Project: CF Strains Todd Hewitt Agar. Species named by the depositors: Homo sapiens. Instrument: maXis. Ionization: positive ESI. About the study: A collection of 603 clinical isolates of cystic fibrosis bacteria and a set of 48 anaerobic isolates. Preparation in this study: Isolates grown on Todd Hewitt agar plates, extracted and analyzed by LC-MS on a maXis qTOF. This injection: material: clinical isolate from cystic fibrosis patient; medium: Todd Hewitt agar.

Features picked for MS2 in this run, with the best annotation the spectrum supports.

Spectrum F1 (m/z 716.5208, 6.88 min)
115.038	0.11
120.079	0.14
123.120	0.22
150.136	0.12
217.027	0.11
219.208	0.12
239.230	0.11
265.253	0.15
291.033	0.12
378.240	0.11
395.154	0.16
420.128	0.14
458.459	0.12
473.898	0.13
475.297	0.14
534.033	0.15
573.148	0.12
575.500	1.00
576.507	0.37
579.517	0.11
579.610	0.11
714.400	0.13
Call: Fragment formulas: 575.500 C37H67O4+, 265.253 C18H33O+. Level 3: PE 34:2 | C39H74NO8P | [M+H]+. Only the total of carbons and double bonds is known.

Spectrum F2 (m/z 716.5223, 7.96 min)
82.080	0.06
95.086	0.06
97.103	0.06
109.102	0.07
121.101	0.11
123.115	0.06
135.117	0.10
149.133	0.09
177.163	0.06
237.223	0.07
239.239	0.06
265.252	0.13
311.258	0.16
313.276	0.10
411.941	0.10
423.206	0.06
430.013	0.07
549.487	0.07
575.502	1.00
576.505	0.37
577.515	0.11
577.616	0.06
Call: Fragment formulas: 577.515 C37H69O4+, 575.502 C37H67O4+, 311.258 C19H35O3+, 265.252 C18H33O+, 135.117 C10H15+, 121.101 C9H13+. PE 34:2, C39H74NO8P, [M+H]+; phosphatidylethanolamine by its class-specific fragments. Sum composition; the individual chains are not resolved.

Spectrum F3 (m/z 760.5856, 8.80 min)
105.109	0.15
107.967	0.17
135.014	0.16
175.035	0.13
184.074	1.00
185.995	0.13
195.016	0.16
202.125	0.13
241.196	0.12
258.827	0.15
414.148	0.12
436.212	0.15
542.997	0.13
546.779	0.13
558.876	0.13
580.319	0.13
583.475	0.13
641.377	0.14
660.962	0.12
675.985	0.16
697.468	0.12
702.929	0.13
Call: Assigned ions: 436.212 C19H35NO8P+, 185.995 C6H5NO4P+, 175.035 C3H12O6P+. Level 3: PC 34:1 | C42H82NO8P | [M+H]+. Only the total of carbons and double bonds is known.

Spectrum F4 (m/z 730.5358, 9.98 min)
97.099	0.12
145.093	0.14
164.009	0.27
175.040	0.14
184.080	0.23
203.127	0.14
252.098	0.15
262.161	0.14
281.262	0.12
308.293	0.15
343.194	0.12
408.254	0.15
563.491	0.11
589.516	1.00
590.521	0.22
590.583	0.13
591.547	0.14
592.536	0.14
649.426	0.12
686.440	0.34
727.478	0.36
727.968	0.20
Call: Assigned ions: 589.516 C38H69O4+, 308.293 C20H38NO+, 252.098 C9H19NO5P+, 203.127 C10H19O4+, 175.040 C10H7O3+, 164.009 C4H7NO4P+. PE 35:2, C40H76NO8P, [M+H]+; phosphatidylethanolamine by its class-specific fragments. Only the total of carbons and double bonds is known.

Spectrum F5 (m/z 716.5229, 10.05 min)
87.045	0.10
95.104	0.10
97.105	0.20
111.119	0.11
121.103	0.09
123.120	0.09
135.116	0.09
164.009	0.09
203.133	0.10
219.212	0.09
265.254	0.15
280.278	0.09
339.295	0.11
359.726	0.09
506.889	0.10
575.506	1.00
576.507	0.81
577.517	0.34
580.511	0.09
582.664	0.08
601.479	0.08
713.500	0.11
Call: Fragment formulas: 577.517 C37H69O4+, 576.507 C33H71NO4P+, 575.506 C37H67O4+. [M+H]+ of PE 34:2, C39H74NO8P (rule-based lipid annotation).
